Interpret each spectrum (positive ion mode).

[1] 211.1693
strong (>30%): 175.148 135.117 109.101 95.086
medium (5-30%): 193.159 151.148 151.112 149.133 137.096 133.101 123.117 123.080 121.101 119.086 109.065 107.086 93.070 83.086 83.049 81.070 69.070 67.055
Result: The ion is C13H23O2+. (p = 1.00). RT = 3.2 min.
Assigned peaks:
- 67.055: C5H7+
- 69.070: C5H9+
- 81.070: C6H9+
- 83.049: C5H7O+
- 83.086: C6H11+
- 93.070: C7H9+
- 95.086: C7H11+
- 107.086: C8H11+
- 109.065: C7H9O+
- 109.101: C8H13+
- 123.117: C9H15+ (loss of C4H8O2)
- 135.117: C10H15+ (loss of C3H8O2)
- 137.096: C9H13O+ (loss of C4H10O)
- 149.133: C11H17+ (loss of C2H6O2)
- 151.112: C10H15O+ (loss of C3H8O)
- 151.148: C11H19+ (loss of C2H4O2)
- 175.148: C13H19+ (loss of 2 H2O)
- 193.159: C13H21O+ (loss of H2O)

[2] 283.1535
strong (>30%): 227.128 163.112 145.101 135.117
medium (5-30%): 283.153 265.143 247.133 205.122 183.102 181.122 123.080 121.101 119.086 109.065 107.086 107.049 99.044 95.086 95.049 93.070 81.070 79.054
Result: The ion is C15H23O5+. (p = 1.00). RT = 3.1 min.
Assigned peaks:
- 79.054: C6H7+
- 81.070: C6H9+
- 93.070: C7H9+
- 95.049: C6H7O+
- 95.086: C7H11+
- 99.044: C5H7O2+
- 107.049: C7H7O+
- 107.086: C8H11+
- 109.065: C7H9O+
- 119.086: C9H11+
- 135.117: C10H15+
- 145.101: C11H13+
- 163.112: C11H15O+
- 181.122: C11H17O2+
- 183.102: C10H15O3+
- 205.122: C13H17O2+ (loss of C2H6O3)
- 227.128: C12H19O4+ (loss of C3H4O)
- 247.133: C15H19O3+ (loss of 2 H2O)
- 265.143: C15H21O4+ (loss of H2O)
- 283.153: C15H23O5+ (precursor)

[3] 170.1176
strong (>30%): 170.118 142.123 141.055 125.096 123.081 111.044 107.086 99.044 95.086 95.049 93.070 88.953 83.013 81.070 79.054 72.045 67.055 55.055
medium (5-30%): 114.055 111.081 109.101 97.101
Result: The ion is C9H16NO2+. Possibly formed in the source. (p = 0.99). RT = 3.1 min.
Assigned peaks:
- 55.055: C4H7+
- 67.055: C5H7+
- 79.054: C6H7+ (loss of C3H9NO2)
- 81.070: C6H9+ (loss of C3H7NO2)
- 83.013: C4H3O2+ (loss of C5H13N)
- 93.070: C7H9+ (loss of C2H7NO2)
- 95.049: C6H7O+ (loss of C3H9NO)
- 95.086: C7H11+ (loss of C2H5NO2)
- 97.101: C7H13+ (loss of C2H3NO2)
- 99.044: C5H7O2+ (loss of C4H9N)
- 107.086: C8H11+ (loss of CH5NO2)
- 109.101: C8H13+ (loss of CH3NO2)
- 111.044: C6H7O2+ (loss of C3H9N)
- 111.081: C7H11O+ (loss of C2H5NO)
- 170.118: C9H16NO2+ (precursor)

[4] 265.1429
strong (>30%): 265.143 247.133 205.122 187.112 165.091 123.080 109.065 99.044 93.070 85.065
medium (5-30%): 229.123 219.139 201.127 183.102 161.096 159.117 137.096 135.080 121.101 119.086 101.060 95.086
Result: The ion is C15H21O4+. (p = 1.00). RT = 3.1 min.
Assigned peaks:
- 85.065: C5H9O+
- 93.070: C7H9+
- 95.086: C7H11+
- 99.044: C5H7O2+
- 101.060: C5H9O2+
- 109.065: C7H9O+
- 119.086: C9H11+
- 137.096: C9H13O+
- 159.117: C12H15+
- 161.096: C11H13O+
- 165.091: C10H13O2+
- 183.102: C10H15O3+ (loss of C5H6O)
- 187.112: C13H15O+ (loss of C2H6O3)
- 201.127: C14H17O+ (loss of CH2O2 + H2O)
- 205.122: C13H17O2+ (loss of C2H4O2)
- 219.139: C14H19O2+ (loss of CH2O2)
- 229.123: C15H17O2+ (loss of 2 H2O)
- 247.133: C15H19O3+ (loss of H2O)
- 265.143: C15H21O4+ (precursor)

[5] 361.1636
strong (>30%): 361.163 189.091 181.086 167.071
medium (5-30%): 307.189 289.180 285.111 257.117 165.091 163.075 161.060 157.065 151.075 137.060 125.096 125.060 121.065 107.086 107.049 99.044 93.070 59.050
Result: The ion is C20H25O6+. (p = 1.00). RT = 3.0 min.
Assigned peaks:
- 59.050: C3H7O+
- 93.070: C7H9+
- 99.044: C5H7O2+
- 107.049: C7H7O+
- 107.086: C8H11+
- 121.065: C8H9O+
- 125.060: C7H9O2+
- 137.060: C8H9O2+
- 151.075: C9H11O2+
- 157.065: C11H9O+
- 161.060: C10H9O2+
- 163.075: C10H11O2+
- 165.091: C10H13O2+
- 167.071: C9H11O3+
- 181.086: C10H13O3+
- 189.091: C12H13O2+
- 257.117: C16H17O3+
- 285.111: C17H17O4+ (loss of C3H8O2)
- 289.180: C18H25O3+ (loss of C2O3)
- 361.163: C20H25O6+ (precursor)

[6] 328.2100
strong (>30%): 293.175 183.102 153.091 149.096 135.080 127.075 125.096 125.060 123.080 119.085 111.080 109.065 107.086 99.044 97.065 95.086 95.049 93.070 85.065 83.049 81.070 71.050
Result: The ion is C17H30NO5+. Another ion of the same compound would help confirm this. (p = 0.95). RT = 3.1 min.
Assigned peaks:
- 71.050: C4H7O+
- 81.070: C6H9+
- 83.049: C5H7O+
- 85.065: C5H9O+
- 93.070: C7H9+
- 95.049: C6H7O+
- 95.086: C7H11+
- 97.065: C6H9O+
- 99.044: C5H7O2+
- 107.086: C8H11+
- 109.065: C7H9O+
- 111.080: C7H11O+
- 119.085: C9H11+
- 125.060: C7H9O2+
- 127.075: C7H11O2+
- 149.096: C10H13O+
- 153.091: C9H13O2+
- 183.102: C10H15O3+
- 293.175: C17H25O4+ (loss of H2O + NH3)

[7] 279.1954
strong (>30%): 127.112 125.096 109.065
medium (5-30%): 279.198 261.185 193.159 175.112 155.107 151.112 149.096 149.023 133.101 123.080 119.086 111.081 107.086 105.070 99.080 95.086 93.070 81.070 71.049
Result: The ion is C17H27O3+. (p = 0.99). RT = 3.2 min.
Assigned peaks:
- 71.049: C4H7O+
- 81.070: C6H9+
- 93.070: C7H9+
- 95.086: C7H11+
- 99.080: C6H11O+
- 105.070: C8H9+
- 107.086: C8H11+
- 109.065: C7H9O+
- 111.081: C7H11O+
- 119.086: C9H11+
- 127.112: C8H15O+
- 149.096: C10H13O+
- 151.112: C10H15O+
- 155.107: C9H15O2+
- 175.112: C12H15O+
- 193.159: C13H21O+ (loss of C4H6O2)
- 261.185: C17H25O2+ (loss of H2O)
- 279.198: C17H27O3+ (precursor)

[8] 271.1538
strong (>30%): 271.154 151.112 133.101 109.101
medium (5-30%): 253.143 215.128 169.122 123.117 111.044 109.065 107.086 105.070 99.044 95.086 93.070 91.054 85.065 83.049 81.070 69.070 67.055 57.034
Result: The ion is C14H23O5+. (p = 0.99). RT = 3.2 min.
Assigned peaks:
- 57.034: C3H5O+
- 67.055: C5H7+
- 69.070: C5H9+
- 81.070: C6H9+
- 83.049: C5H7O+
- 85.065: C5H9O+
- 91.054: C7H7+
- 93.070: C7H9+
- 95.086: C7H11+
- 99.044: C5H7O2+
- 105.070: C8H9+
- 107.086: C8H11+
- 109.065: C7H9O+
- 109.101: C8H13+
- 111.044: C6H7O2+
- 123.117: C9H15+
- 151.112: C10H15O+
- 169.122: C10H17O2+
- 215.128: C11H19O4+ (loss of C3H4O)
- 253.143: C14H21O4+ (loss of H2O)
- 271.154: C14H23O5+ (precursor)

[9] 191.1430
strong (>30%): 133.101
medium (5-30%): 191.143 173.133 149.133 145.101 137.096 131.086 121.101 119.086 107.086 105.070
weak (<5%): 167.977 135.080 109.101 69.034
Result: The ion is C13H19O+. (p = 1.00). RT = 3.2 min.
Assigned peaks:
- 69.034: C4H5O+
- 105.070: C8H9+ (loss of C5H10O)
- 107.086: C8H11+ (loss of C5H8O)
- 109.101: C8H13+ (loss of C5H6O)
- 119.086: C9H11+ (loss of C4H8O)
- 131.086: C10H11+ (loss of C3H8O)
- 137.096: C9H13O+ (loss of C4H6)
- 145.101: C11H13+ (loss of C2H6O)
- 149.133: C11H17+ (loss of C2H2O)
- 173.133: C13H17+ (loss of H2O)
- 191.143: C13H19O+ (precursor)

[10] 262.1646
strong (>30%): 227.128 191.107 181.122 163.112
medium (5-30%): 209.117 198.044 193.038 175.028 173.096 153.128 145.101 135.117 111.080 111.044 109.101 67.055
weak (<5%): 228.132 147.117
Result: C12H24NO5+; most likely C12H20O5 as [M+NH4]+. No structure assigned. (p = 0.98). RT = 3.0 min.
Assigned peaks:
- 67.055: C5H7+
- 109.101: C8H13+
- 111.044: C6H7O2+
- 111.080: C7H11O+
- 135.117: C10H15+
- 145.101: C11H13+
- 147.117: C11H15+
- 153.128: C10H17O+
- 163.112: C11H15O+ (loss of CH9NO4)
- 173.096: C12H13O+ (loss of H11NO4)
- 181.122: C11H17O2+ (loss of CH7NO3)
- 191.107: C12H15O2+ (loss of H9NO3)
- 209.117: C12H17O3+ (loss of 2 H2O + NH3)
- 227.128: C12H19O4+ (loss of H2O + NH3)
Candidates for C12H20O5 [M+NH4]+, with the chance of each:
- 0.30 4-Oxododecanedioic acid, O=C(O)CCCCCCCC(=O)CCC(=O)O
- 0.04 6-Oxododecanedioic acid, O=C(O)CCCCCC(=O)CCCCC(=O)O
- 0.66 not listed

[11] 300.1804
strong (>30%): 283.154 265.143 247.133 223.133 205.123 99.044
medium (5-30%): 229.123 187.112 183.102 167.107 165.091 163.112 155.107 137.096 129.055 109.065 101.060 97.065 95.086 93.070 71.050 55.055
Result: C15H26NO5+; most likely C15H22O5 as [M+NH4]+. No structure assigned. (p = 0.97). RT = 3.0 min.
Assigned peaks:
- 55.055: C4H7+
- 71.050: C4H7O+
- 93.070: C7H9+
- 95.086: C7H11+
- 97.065: C6H9O+
- 99.044: C5H7O2+
- 101.060: C5H9O2+
- 109.065: C7H9O+
- 129.055: C6H9O3+
- 137.096: C9H13O+
- 155.107: C9H15O2+
- 163.112: C11H15O+
- 165.091: C10H13O2+
- 167.107: C10H15O2+
- 183.102: C10H15O3+
- 187.112: C13H15O+
- 205.123: C13H17O2+ (loss of C2H9NO3)
- 223.133: C13H19O3+ (loss of C2H7NO2)
- 229.123: C15H17O2+ (loss of H9NO3)
- 247.133: C15H19O3+ (loss of 2 H2O + NH3)
- 265.143: C15H21O4+ (loss of H2O + NH3)
- 283.154: C15H23O5+ (loss of NH3)

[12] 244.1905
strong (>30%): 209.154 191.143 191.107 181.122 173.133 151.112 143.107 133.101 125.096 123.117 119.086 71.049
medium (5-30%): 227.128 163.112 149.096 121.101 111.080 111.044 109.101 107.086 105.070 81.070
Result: C13H26NO3+; most likely C13H22O3 as [M+NH4]+. No structure assigned. (p = 0.94). RT = 3.0 min.
Assigned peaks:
- 71.049: C4H7O+
- 81.070: C6H9+
- 105.070: C8H9+
- 107.086: C8H11+
- 109.101: C8H13+
- 111.044: C6H7O2+
- 111.080: C7H11O+
- 119.086: C9H11+
- 123.117: C9H15+
- 143.107: C8H15O2+
- 149.096: C10H13O+ (loss of C3H13NO2)
- 151.112: C10H15O+ (loss of C3H11NO2)
- 163.112: C11H15O+ (loss of C2H11NO2)
- 173.133: C13H17+ (loss of H9NO3)
- 181.122: C11H17O2+ (loss of C2H9NO)
- 191.143: C13H19O+ (loss of 2 H2O + NH3)
- 209.154: C13H21O2+ (loss of H2O + NH3)

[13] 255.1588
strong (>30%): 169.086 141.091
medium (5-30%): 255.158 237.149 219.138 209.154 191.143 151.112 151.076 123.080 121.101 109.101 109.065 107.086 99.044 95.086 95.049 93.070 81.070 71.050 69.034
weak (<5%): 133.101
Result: The ion is C14H23O4+. (p = 1.00). RT = 3.0 min.
Assigned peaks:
- 69.034: C4H5O+
- 71.050: C4H7O+
- 81.070: C6H9+
- 93.070: C7H9+
- 95.049: C6H7O+
- 95.086: C7H11+
- 99.044: C5H7O2+
- 107.086: C8H11+
- 109.065: C7H9O+
- 109.101: C8H13+
- 141.091: C8H13O2+
- 151.076: C9H11O2+
- 151.112: C10H15O+
- 169.086: C9H13O3+ (loss of C5H10O)
- 191.143: C13H19O+ (loss of CH2O2 + H2O)
- 209.154: C13H21O2+ (loss of CH2O2)
- 219.138: C14H19O2+ (loss of 2 H2O)
- 237.149: C14H21O3+ (loss of H2O)
- 255.158: C14H23O4+ (precursor)

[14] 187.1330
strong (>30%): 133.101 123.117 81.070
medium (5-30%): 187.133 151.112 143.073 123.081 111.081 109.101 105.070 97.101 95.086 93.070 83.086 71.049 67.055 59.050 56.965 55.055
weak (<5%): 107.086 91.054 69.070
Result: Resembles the [M+H]+ spectrum of 3-hydroxy-8-undecenoic acid (CCC=CCCCCC(O)CC(=O)O, m/z 201.1485); the precursor differs by -CH2. (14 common, 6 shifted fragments) Formula C10H18O3, [M+H]+. The scaffold is a hypothesis. RT = 3.2 min.
Assigned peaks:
- 55.055: C4H7+
- 59.050: C3H7O+
- 67.055: C5H7+
- 69.070: C5H9+
- 71.049: C4H7O+
- 81.070: C6H9+
- 83.086: C6H11+
- 91.054: C7H7+ (loss of C3H12O3)
- 93.070: C7H9+ (loss of C3H10O3)
- 95.086: C7H11+ (loss of C3H8O3)
- 97.101: C7H13+ (loss of C3H6O3)
- 105.070: C8H9+ (loss of C2H10O3)
- 107.086: C8H11+ (loss of C2H8O3)
- 109.101: C8H13+ (loss of C2H6O3)
- 123.117: C9H15+ (loss of CH2O2 + H2O)
- 151.112: C10H15O+ (loss of 2 H2O)
- 187.133: C10H19O3+ (precursor)

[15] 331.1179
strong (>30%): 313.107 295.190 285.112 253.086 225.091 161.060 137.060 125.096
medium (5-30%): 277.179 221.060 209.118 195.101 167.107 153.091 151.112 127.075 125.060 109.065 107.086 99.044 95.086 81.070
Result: C18H19O6+; most likely C18H18O6 as [M+H]+. No structure assigned. (p = 0.96). RT = 3.2 min.
Assigned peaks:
- 81.070: C6H9+
- 95.086: C7H11+
- 99.044: C5H7O2+
- 107.086: C8H11+
- 109.065: C7H9O+
- 125.060: C7H9O2+
- 127.075: C7H11O2+
- 137.060: C8H9O2+
- 151.112: C10H15O+
- 153.091: C9H13O2+
- 161.060: C10H9O2+
- 167.107: C10H15O2+
- 195.101: C11H15O3+
- 221.060: C15H9O2+
- 225.091: C15H13O2+
- 253.086: C16H13O3+ (loss of C2H6O3)
- 285.112: C17H17O4+ (loss of CH2O2)
- 313.107: C18H17O5+ (loss of H2O)
Candidates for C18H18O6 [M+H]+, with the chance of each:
- 0.37 Ficusal, COc1cc(C2Oc3c(OC)cc(C=O)cc3C2CO)ccc1O
- 0.04 COc1cc(O)cc(C2Oc3c(OC)cc(C=O)cc3C2CO)c1
- 0.03 3,4-bis(4-hydroxy-3-methoxyphenyl)oxolan-2-one, COc1cc(C2COC(=O)C2c2ccc(O)c(OC)c2)ccc1O
- 0.56 not listed

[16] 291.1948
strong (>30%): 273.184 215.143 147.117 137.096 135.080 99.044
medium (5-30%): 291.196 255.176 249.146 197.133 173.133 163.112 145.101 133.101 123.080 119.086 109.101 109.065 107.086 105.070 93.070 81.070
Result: The ion is C18H27O3+. (p = 1.00). RT = 3.1 min.
Assigned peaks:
- 81.070: C6H9+
- 93.070: C7H9+
- 99.044: C5H7O2+
- 105.070: C8H9+
- 107.086: C8H11+
- 109.065: C7H9O+
- 109.101: C8H13+
- 119.086: C9H11+
- 137.096: C9H13O+
- 145.101: C11H13+
- 147.117: C11H15+
- 163.112: C11H15O+
- 173.133: C13H17+
- 197.133: C15H17+ (loss of C3H10O3)
- 215.143: C15H19O+ (loss of C3H8O2)
- 255.176: C18H23O+ (loss of 2 H2O)
- 273.184: C18H25O2+ (loss of H2O)
- 291.196: C18H27O3+ (precursor)

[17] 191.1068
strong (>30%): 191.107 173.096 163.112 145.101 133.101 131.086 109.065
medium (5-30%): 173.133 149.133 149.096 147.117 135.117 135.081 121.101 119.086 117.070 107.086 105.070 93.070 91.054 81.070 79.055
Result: The ion is C12H15O2+. Possibly formed in the source. (p = 1.00). RT = 3.0 min.
Assigned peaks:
- 79.055: C6H7+
- 81.070: C6H9+
- 91.054: C7H7+
- 93.070: C7H9+ (loss of C5H6O2)
- 105.070: C8H9+ (loss of C4H6O2)
- 107.086: C8H11+ (loss of C4H4O2)
- 109.065: C7H9O+ (loss of C5H6O)
- 117.070: C9H9+ (loss of C3H6O2)
- 119.086: C9H11+ (loss of C3H4O2)
- 131.086: C10H11+ (loss of C2H4O2)
- 135.117: C10H15+ (loss of C2O2)
- 145.101: C11H13+ (loss of CH2O2)
- 147.117: C11H15+ (loss of CO2)
- 149.096: C10H13O+ (loss of C2H2O)
- 163.112: C11H15O+ (loss of CO)
- 173.096: C12H13O+ (loss of H2O)
- 191.107: C12H15O2+ (precursor)

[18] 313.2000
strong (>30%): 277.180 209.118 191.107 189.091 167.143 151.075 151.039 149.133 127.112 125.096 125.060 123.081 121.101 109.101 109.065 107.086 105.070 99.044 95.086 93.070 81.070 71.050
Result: The ion is C17H29O5+. (p = 0.93). RT = 3.0 min.
Assigned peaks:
- 71.050: C4H7O+
- 81.070: C6H9+
- 93.070: C7H9+
- 95.086: C7H11+
- 99.044: C5H7O2+
- 105.070: C8H9+
- 107.086: C8H11+
- 109.065: C7H9O+
- 109.101: C8H13+
- 125.060: C7H9O2+
- 127.112: C8H15O+
- 149.133: C11H17+
- 151.039: C8H7O3+
- 151.075: C9H11O2+
- 167.143: C11H19O+
- 209.118: C12H17O3+
- 277.180: C17H25O3+ (loss of 2 H2O)

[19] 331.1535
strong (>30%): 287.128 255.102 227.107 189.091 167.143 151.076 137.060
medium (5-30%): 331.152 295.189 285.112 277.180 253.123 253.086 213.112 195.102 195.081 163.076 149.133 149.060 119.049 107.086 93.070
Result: The ion is C19H23O5+. (p = 1.00). RT = 3.0 min.
Assigned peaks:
- 93.070: C7H9+
- 107.086: C8H11+
- 119.049: C8H7O+
- 137.060: C8H9O2+
- 149.060: C9H9O2+
- 149.133: C11H17+
- 151.076: C9H11O2+
- 163.076: C10H11O2+
- 167.143: C11H19O+
- 189.091: C12H13O2+
- 195.081: C14H11O+
- 195.102: C11H15O3+
- 213.112: C11H17O4+
- 227.107: C15H15O2+
- 253.086: C16H13O3+ (loss of C3H10O2)
- 253.123: C17H17O2+ (loss of C2H6O3)
- 255.102: C16H15O3+ (loss of C3H8O2)
- 285.112: C17H17O4+ (loss of C2H6O)
- 287.128: C17H19O4+ (loss of C2H4O)
- 331.152: C19H23O5+ (precursor)

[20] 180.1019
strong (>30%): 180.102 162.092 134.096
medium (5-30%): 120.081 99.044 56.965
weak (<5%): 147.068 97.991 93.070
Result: C10H14NO2+; most likely C10H13NO2 as [M+H]+. No structure assigned. (p = 0.85). RT = 3.0 min.
Assigned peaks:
- 93.070: C7H9+ (loss of C3H5NO2)
- 99.044: C5H7O2+ (loss of C5H7N)
- 120.081: C8H10N+ (loss of C2H4O2)
- 134.096: C9H12N+ (loss of CH2O2)
- 162.092: C10H12NO+ (loss of H2O)
- 180.102: C10H14NO2+ (precursor)

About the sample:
Organism or sample type: Homo sapiens
MS platform: Q Exactive
Study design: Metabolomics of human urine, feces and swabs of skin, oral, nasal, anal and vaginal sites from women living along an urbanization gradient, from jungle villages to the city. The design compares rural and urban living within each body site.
Sample: material: anal region; extract: ethanol-water (9:1); clinical group: healthy; method: C18 positive ESI, Q Exactive
Study: Amerindians UrbanizationGradient
Tags: feces, urine, skin, urban
